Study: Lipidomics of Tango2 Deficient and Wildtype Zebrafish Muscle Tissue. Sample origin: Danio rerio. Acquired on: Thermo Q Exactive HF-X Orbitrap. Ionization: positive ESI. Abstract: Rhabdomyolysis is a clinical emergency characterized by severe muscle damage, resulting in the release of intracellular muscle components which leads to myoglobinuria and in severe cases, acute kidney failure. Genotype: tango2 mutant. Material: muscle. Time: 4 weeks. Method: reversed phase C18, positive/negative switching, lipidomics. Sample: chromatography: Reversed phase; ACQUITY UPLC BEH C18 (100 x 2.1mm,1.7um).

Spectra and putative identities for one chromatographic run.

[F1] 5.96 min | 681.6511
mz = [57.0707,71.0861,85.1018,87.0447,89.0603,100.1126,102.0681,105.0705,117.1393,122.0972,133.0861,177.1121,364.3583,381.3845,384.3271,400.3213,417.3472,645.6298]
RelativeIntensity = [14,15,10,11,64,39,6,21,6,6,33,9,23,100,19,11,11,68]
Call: Ion C42H85N2O4+, likely [M+H]+ of C42H84N2O4; structure open. Class: Fatty Acyls.
Peaks: 645.6298 C42H81N2O2+ (loss of 2 H2O); 381.3845 C24H49N2O+; 364.3583 C24H46NO+; 122.0972 C8H12N+; 117.1393 C6H17N2+; 105.0705 C8H9+; 100.1126 C6H14N+; 87.0447 C4H7O2+; 85.1018 C6H13+; 71.0861 C5H11+; 57.0707 C4H9+
Ranked candidates for C42H84N2O4 [M+H]+: CCCCCCC(O)CCCCCCCCCCC(=O)NCCCCCCNC(=O)CCCCCCCCCCC(O)CCCCCC (0.30); other (0.70)

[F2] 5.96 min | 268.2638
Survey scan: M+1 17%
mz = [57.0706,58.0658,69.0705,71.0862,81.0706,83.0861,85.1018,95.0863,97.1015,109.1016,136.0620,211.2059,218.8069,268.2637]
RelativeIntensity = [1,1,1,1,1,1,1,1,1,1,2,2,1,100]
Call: The ion is C17H34NO+.
Peaks: 268.2637 precursor; 211.2059 C14H27O+ (loss of C3H7N); 109.1016 C8H13+; 97.1015 C7H13+; 95.0863 C7H11+; 85.1018 C6H13+; 83.0861 C6H11+; 81.0706 C6H9+; 71.0862 C5H11+; 69.0705 C5H9+; 58.0658 C3H8N+; 57.0706 C4H9+

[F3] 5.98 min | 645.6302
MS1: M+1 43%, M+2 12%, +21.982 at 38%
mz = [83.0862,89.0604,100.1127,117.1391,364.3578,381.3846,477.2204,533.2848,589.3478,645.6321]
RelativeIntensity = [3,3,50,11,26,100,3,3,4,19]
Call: Ion C42H81N2O2+, likely [M+H]+ of C42H80N2O2; structure open.
Peaks: 645.6321 precursor; 381.3846 C24H49N2O+; 364.3578 C24H46NO+; 117.1391 C6H17N2+; 100.1127 C6H14N+
Ranked candidates for C42H80N2O2 [M+H]+: N-[6-[[(Z)-octadec-9-enoyl]amino]hexyl]octadec-9-enamide, CCCCCCCCC=CCCCCCCCC(=O)NCCCCCCNC(=O)CCCCCCCC=CCCCCCCCC (0.58); other (0.42)

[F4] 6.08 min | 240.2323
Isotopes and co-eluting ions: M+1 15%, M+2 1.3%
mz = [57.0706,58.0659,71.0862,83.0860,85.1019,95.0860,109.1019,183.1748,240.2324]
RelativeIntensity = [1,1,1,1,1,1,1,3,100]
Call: The ion is C15H30NO+.
Peaks: 240.2324 precursor; 183.1748 C12H23O+ (loss of C3H7N); 109.1019 C8H13+; 95.0860 C7H11+; 85.1019 C6H13+; 83.0860 C6H11+; 71.0862 C5H11+; 58.0659 C3H8N+; 57.0706 C4H9+

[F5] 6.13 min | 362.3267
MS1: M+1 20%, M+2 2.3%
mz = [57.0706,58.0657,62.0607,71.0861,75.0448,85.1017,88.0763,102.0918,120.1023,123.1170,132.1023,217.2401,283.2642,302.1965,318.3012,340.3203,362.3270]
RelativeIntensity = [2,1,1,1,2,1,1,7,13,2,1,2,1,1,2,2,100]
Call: The ion is C20H44NO4+. Class: Organonitrogen compounds.
Peaks: 362.3270 precursor; 318.3012 C18H40NO3+ (loss of C2H4O); 283.2642 C18H35O2+ (loss of C2H9NO2); 132.1023 C6H14NO2+; 123.1170 C9H15+; 120.1023 C5H14NO2+; 102.0918 C5H12NO+; 88.0763 C4H10NO+; 85.1017 C6H13+; 75.0448 C3H7O2+; 71.0861 C5H11+; 62.0607 C2H8NO+; 58.0657 C3H8N+; 57.0706 C4H9+

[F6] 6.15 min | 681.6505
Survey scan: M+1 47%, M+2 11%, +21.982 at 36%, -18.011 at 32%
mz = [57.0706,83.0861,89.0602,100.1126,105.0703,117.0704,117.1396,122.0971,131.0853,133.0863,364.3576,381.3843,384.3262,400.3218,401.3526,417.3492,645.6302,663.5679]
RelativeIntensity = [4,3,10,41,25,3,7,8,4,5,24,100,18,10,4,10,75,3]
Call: Ion C42H85N2O4+, likely [M+H]+ of C42H84N2O4; structure open. Class: Fatty Acyls.
Peaks: 645.6302 C42H81N2O2+ (loss of 2 H2O); 381.3843 C24H49N2O+; 364.3576 C24H46NO+; 131.0853 C10H11+; 122.0971 C8H12N+; 117.1396 C6H17N2+; 105.0703 C8H9+; 100.1126 C6H14N+; 57.0706 C4H9+
Ranked candidates for C42H84N2O4 [M+H]+: CCCCCCC(O)CCCCCCCCCCC(=O)NCCCCCCNC(=O)CCCCCCCCCCC(O)CCCCCC (0.30); other (0.70)

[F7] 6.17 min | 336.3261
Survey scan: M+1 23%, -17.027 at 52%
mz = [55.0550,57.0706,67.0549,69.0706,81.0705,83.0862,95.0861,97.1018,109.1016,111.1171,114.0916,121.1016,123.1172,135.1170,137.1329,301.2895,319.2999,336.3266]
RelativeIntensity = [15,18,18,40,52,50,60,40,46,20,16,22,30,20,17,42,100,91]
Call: Ion C22H42NO+, likely [M+H]+ of C22H41NO; structure open.
Peaks: 336.3266 precursor; 319.2999 C22H39O+ (loss of NH3); 301.2895 C22H37+ (loss of H2O + NH3); 137.1329 C10H17+; 135.1170 C10H15+; 123.1172 C9H15+; 121.1016 C9H13+; 114.0916 C6H12NO+; 111.1171 C8H15+; 109.1016 C8H13+; 97.1018 C7H13+; 95.0861 C7H11+; 83.0862 C6H11+; 81.0705 C6H9+; 69.0706 C5H9+; 67.0549 C5H7+; 57.0706 C4H9+; 55.0550 C4H7+

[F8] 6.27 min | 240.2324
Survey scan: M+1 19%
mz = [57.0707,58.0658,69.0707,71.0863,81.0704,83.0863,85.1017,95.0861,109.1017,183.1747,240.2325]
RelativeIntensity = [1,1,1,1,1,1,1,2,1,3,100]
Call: The ion is C15H30NO+.
Peaks: 240.2325 precursor; 183.1747 C12H23O+ (loss of C3H7N); 109.1017 C8H13+; 95.0861 C7H11+; 85.1017 C6H13+; 83.0863 C6H11+; 81.0704 C6H9+; 71.0863 C5H11+; 69.0707 C5H9+; 58.0658 C3H8N+; 57.0707 C4H9+

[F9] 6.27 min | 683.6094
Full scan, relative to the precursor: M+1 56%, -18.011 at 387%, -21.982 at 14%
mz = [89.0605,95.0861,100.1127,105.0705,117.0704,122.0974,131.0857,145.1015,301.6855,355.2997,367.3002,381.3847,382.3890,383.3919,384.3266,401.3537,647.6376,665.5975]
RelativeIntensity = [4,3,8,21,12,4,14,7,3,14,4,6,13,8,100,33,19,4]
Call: Best formula C44H78N2O3 as [M+H]+; not identified further.
Peaks: 401.3537 C26H45N2O+; 384.3266 C26H42NO+; 381.3847 C24H49N2O+; 355.2997 C25H39O+; 145.1015 C11H13+; 131.0857 C10H11+; 117.0704 C9H9+; 105.0705 C8H9+; 100.1127 C6H14N+

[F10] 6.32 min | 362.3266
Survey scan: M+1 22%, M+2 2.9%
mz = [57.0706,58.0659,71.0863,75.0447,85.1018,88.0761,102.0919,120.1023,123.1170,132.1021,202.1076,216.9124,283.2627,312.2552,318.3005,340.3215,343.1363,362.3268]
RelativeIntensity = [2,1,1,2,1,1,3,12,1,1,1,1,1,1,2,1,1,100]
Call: The ion is C20H44NO4+. Class: Organonitrogen compounds.
Peaks: 362.3268 precursor; 318.3005 C18H40NO3+ (loss of C2H4O); 132.1021 C6H14NO2+; 123.1170 C9H15+; 120.1023 C5H14NO2+; 102.0919 C5H12NO+; 88.0761 C4H10NO+; 85.1018 C6H13+; 75.0447 C3H7O2+; 71.0863 C5H11+; 58.0659 C3H8N+; 57.0706 C4H9+

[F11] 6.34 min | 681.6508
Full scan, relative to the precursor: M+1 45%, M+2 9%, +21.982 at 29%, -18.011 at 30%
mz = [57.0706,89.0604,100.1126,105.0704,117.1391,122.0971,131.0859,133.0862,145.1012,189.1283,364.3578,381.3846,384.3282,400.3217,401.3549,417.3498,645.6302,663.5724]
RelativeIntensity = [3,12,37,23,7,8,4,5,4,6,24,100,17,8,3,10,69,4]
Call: Ion C42H85N2O4+, likely [M+H]+ of C42H84N2O4; structure open. Class: Fatty Acyls.
Peaks: 645.6302 C42H81N2O2+ (loss of 2 H2O); 381.3846 C24H49N2O+; 364.3578 C24H46NO+; 189.1283 C13H17O+; 131.0859 C10H11+; 122.0971 C8H12N+; 117.1391 C6H17N2+; 105.0704 C8H9+; 100.1126 C6H14N+
Ranked candidates for C42H84N2O4 [M+H]+: CCCCCCC(O)CCCCCCCCCCC(=O)NCCCCCCNC(=O)CCCCCCCCCCC(O)CCCCCC (0.30); other (0.70)

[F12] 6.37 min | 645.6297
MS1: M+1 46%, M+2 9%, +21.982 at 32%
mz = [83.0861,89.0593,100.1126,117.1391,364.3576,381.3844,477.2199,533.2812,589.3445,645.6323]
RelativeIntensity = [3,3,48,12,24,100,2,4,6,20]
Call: The ion is C42H81N2O2+. May be an in-source fragment of F11.
Peaks: 645.6323 precursor; 381.3844 C24H49N2O+; 364.3576 C24H46NO+; 117.1391 C6H17N2+; 100.1126 C6H14N+

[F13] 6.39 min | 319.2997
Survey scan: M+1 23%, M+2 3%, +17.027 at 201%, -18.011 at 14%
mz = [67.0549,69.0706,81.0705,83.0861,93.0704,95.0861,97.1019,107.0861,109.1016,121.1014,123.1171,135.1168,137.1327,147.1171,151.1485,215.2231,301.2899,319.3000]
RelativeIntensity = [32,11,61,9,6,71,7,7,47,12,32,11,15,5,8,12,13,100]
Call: The ion is C22H39O+. Class: Fatty Acyls.
Peaks: 319.3000 precursor; 301.2899 C22H37+ (loss of H2O); 151.1485 C11H19+; 147.1171 C11H15+; 137.1327 C10H17+; 135.1168 C10H15+; 123.1171 C9H15+; 121.1014 C9H13+; 109.1016 C8H13+; 107.0861 C8H11+; 97.1019 C7H13+; 95.0861 C7H11+; 93.0704 C7H9+; 83.0861 C6H11+; 81.0705 C6H9+; 69.0706 C5H9+; 67.0549 C5H7+

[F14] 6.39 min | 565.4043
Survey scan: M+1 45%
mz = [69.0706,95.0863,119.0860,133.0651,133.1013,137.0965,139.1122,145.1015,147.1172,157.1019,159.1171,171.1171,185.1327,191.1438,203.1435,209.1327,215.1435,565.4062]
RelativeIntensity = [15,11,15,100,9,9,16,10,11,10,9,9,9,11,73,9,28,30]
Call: Canthaxanthin (Euglenanone), C40H52O2, [M+H]+, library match (level 2). SMILES CC(C=CC=C(C)C=CC1=C(C)C(=O)CCC1(C)C)=CC=CC=C(C)C=CC=C(C)C=CC1=C(C)C(=O)CCC1(C)C. (Lipids and lipid-like molecules > Prenol lipids).
Peaks: 565.4062 precursor; 215.1435 C15H19O+; 209.1327 C16H17+; 203.1435 C14H19O+ (piece *C=C(C)C=CC1=C(C)C(=O)CCC1(C)C); 191.1438 C13H19O+; 185.1327 C14H17+; 171.1171 C13H15+; 159.1171 C12H15+; 157.1019 C12H13+; 147.1172 C11H15+; 145.1015 C11H13+; 139.1122 C9H15O+ (piece *C1=C(C)C(=O)CCC1(C)C); 137.0965 C9H13O+ (piece *C1=C(C)C(=O)CCC1(C)C); 133.1013 C10H13+; 133.0651 C9H9O+; 119.0860 C9H11+; 95.0863 C7H11+; 69.0706 C5H9+

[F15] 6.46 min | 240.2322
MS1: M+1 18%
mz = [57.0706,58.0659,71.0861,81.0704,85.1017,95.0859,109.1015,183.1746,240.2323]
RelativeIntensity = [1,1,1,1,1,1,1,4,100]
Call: The ion is C15H30NO+.
Peaks: 240.2323 precursor; 183.1746 C12H23O+ (loss of C3H7N); 109.1015 C8H13+; 95.0859 C7H11+; 85.1017 C6H13+; 81.0704 C6H9+; 71.0861 C5H11+; 58.0659 C3H8N+; 57.0706 C4H9+

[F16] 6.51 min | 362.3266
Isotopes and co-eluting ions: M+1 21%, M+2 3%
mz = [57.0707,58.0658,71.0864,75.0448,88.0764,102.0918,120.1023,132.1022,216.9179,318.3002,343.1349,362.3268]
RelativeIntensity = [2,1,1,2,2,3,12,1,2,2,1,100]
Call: The ion is C20H44NO4+. Class: Organonitrogen compounds.
Peaks: 362.3268 precursor; 132.1022 C6H14NO2+; 120.1023 C5H14NO2+; 102.0918 C5H12NO+; 88.0764 C4H10NO+; 75.0448 C3H7O2+; 71.0864 C5H11+; 58.0658 C3H8N+; 57.0707 C4H9+

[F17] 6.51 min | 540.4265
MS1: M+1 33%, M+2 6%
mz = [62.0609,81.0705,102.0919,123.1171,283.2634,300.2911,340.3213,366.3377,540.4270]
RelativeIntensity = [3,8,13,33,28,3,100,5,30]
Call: The ion is C31H58NO6+. Class: Fatty Acyls.
Peaks: 540.4270 precursor; 366.3377 C23H44NO2+; 340.3213 C21H42NO2+; 283.2634 C18H35O2+; 123.1171 C9H15+; 102.0919 C5H12NO+; 81.0705 C6H9+

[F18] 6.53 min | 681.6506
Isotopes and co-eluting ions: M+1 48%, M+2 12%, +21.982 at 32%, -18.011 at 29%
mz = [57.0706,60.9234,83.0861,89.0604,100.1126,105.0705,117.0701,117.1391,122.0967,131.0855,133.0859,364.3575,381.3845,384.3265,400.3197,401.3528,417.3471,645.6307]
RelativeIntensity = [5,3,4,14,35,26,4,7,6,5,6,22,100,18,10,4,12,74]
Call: Ion C42H85N2O4+, likely [M+H]+ of C42H84N2O4; structure open. Class: Fatty Acyls.
Peaks: 645.6307 C42H81N2O2+ (loss of 2 H2O); 381.3845 C24H49N2O+; 364.3575 C24H46NO+; 131.0855 C10H11+; 122.0967 C8H12N+; 117.1391 C6H17N2+; 105.0705 C8H9+; 100.1126 C6H14N+; 57.0706 C4H9+
Ranked candidates for C42H84N2O4 [M+H]+: CCCCCCC(O)CCCCCCCCCCC(=O)NCCCCCCNC(=O)CCCCCCCCCCC(O)CCCCCC (0.30); other (0.70)

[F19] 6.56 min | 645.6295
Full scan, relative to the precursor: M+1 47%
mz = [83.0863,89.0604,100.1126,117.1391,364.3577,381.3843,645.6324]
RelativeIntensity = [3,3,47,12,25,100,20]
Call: Ion C42H81N2O2+, likely [M+H]+ of C42H80N2O2; structure open.
Peaks: 645.6324 precursor; 381.3843 C24H49N2O+; 364.3577 C24H46NO+; 117.1391 C6H17N2+; 100.1126 C6H14N+
Ranked candidates for C42H80N2O2 [M+H]+: N-[6-[[(Z)-octadec-9-enoyl]amino]hexyl]octadec-9-enamide, CCCCCCCCC=CCCCCCCCC(=O)NCCCCCCNC(=O)CCCCCCCC=CCCCCCCCC (0.58); other (0.42)

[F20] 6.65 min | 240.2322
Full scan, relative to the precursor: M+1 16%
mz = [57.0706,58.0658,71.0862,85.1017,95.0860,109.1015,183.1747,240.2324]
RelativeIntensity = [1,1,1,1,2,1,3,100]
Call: The ion is C15H30NO+.
Peaks: 240.2324 precursor; 183.1747 C12H23O+ (loss of C3H7N); 109.1015 C8H13+; 95.0860 C7H11+; 85.1017 C6H13+; 71.0862 C5H11+; 58.0658 C3H8N+; 57.0706 C4H9+

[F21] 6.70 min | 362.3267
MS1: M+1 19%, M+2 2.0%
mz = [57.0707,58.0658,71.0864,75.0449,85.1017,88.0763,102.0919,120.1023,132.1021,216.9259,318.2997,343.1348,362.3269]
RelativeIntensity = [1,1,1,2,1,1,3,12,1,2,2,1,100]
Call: The ion is C20H44NO4+. Class: Organonitrogen compounds.
Peaks: 362.3269 precursor; 132.1021 C6H14NO2+; 120.1023 C5H14NO2+; 102.0919 C5H12NO+; 88.0763 C4H10NO+; 85.1017 C6H13+; 75.0449 C3H7O2+; 71.0864 C5H11+; 58.0658 C3H8N+; 57.0707 C4H9+

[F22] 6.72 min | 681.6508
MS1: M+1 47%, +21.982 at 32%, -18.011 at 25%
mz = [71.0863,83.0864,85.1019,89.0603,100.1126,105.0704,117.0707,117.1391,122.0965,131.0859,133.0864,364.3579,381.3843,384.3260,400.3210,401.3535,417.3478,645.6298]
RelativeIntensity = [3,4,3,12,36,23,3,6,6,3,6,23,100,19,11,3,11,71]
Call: Ion C42H85N2O4+, likely [M+H]+ of C42H84N2O4; structure open. Class: Fatty Acyls.
Peaks: 645.6298 C42H81N2O2+ (loss of 2 H2O); 381.3843 C24H49N2O+; 364.3579 C24H46NO+; 122.0965 C8H12N+; 117.1391 C6H17N2+; 105.0704 C8H9+; 100.1126 C6H14N+; 83.0864 C6H11+
Ranked candidates for C42H84N2O4 [M+H]+: CCCCCCC(O)CCCCCCCCCCC(=O)NCCCCCCNC(=O)CCCCCCCCCCC(O)CCCCCC (0.30); other (0.70)

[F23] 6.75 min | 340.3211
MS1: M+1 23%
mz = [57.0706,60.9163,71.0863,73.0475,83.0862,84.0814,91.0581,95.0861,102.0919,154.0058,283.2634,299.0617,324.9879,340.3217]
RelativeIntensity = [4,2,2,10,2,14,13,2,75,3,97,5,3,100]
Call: The ion is C21H42NO2+. May be an in-source fragment.
Peaks: 340.3217 precursor; 283.2634 C18H35O2+ (loss of C3H7N); 102.0919 C5H12NO+; 84.0814 C5H10N+

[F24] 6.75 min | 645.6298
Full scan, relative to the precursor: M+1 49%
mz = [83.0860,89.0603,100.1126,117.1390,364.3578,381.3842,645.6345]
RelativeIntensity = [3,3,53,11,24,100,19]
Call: Ion C42H81N2O2+, likely [M+H]+ of C42H80N2O2; structure open.
Peaks: 645.6345 precursor; 381.3842 C24H49N2O+; 364.3578 C24H46NO+; 117.1390 C6H17N2+; 100.1126 C6H14N+
Ranked candidates for C42H80N2O2 [M+H]+: N-[6-[[(Z)-octadec-9-enoyl]amino]hexyl]octadec-9-enamide, CCCCCCCCC=CCCCCCCCC(=O)NCCCCCCNC(=O)CCCCCCCC=CCCCCCCCC (0.58); other (0.42)

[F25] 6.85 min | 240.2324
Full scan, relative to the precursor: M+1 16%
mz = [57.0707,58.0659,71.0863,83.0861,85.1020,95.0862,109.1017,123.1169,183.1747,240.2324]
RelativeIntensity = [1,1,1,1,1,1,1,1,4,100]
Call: The ion is C15H30NO+.
Peaks: 240.2324 precursor; 183.1747 C12H23O+ (loss of C3H7N); 123.1169 C9H15+; 109.1017 C8H13+; 95.0862 C7H11+; 85.1020 C6H13+; 83.0861 C6H11+; 71.0863 C5H11+; 58.0659 C3H8N+; 57.0707 C4H9+

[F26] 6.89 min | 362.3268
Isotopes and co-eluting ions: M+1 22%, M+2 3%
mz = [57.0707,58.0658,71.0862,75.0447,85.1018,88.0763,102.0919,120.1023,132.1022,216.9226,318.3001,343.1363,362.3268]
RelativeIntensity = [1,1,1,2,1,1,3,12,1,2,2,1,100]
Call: The ion is C20H44NO4+. Class: Organonitrogen compounds.
Peaks: 362.3268 precursor; 132.1022 C6H14NO2+; 120.1023 C5H14NO2+; 102.0919 C5H12NO+; 88.0763 C4H10NO+; 85.1018 C6H13+; 75.0447 C3H7O2+; 71.0862 C5H11+; 58.0658 C3H8N+; 57.0707 C4H9+

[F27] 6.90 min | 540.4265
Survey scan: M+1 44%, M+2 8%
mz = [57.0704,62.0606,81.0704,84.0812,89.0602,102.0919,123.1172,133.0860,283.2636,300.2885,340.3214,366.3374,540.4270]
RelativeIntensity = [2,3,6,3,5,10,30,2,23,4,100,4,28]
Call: The ion is C31H58NO6+. Class: Fatty Acyls.
Peaks: 540.4270 precursor; 366.3374 C23H44NO2+; 340.3214 C21H42NO2+; 283.2636 C18H35O2+; 123.1172 C9H15+; 102.0919 C5H12NO+; 81.0704 C6H9+

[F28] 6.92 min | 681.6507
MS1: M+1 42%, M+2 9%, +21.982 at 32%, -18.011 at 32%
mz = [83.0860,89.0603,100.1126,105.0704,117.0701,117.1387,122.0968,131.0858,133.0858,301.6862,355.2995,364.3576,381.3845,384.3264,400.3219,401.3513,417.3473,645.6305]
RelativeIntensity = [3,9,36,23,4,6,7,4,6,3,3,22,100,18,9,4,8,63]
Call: Ion C42H85N2O4+, likely [M+H]+ of C42H84N2O4; structure open. Class: Fatty Acyls.
Peaks: 645.6305 C42H81N2O2+ (loss of 2 H2O); 381.3845 C24H49N2O+; 364.3576 C24H46NO+; 131.0858 C10H11+; 122.0968 C8H12N+; 117.1387 C6H17N2+; 105.0704 C8H9+; 100.1126 C6H14N+
Ranked candidates for C42H84N2O4 [M+H]+: CCCCCCC(O)CCCCCCCCCCC(=O)NCCCCCCNC(=O)CCCCCCCCCCC(O)CCCCCC (0.30); other (0.70)

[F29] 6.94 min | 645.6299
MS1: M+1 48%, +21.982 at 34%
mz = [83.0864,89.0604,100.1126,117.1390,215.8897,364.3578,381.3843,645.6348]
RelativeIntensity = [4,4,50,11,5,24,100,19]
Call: Ion C42H81N2O2+, likely [M+H]+ of C42H80N2O2; structure open.
Peaks: 645.6348 precursor; 381.3843 C24H49N2O+; 364.3578 C24H46NO+; 117.1390 C6H17N2+; 100.1126 C6H14N+; 83.0864 C6H11+
Ranked candidates for C42H80N2O2 [M+H]+: N-[6-[[(Z)-octadec-9-enoyl]amino]hexyl]octadec-9-enamide, CCCCCCCCC=CCCCCCCCC(=O)NCCCCCCNC(=O)CCCCCCCC=CCCCCCCCC (0.58); other (0.42)
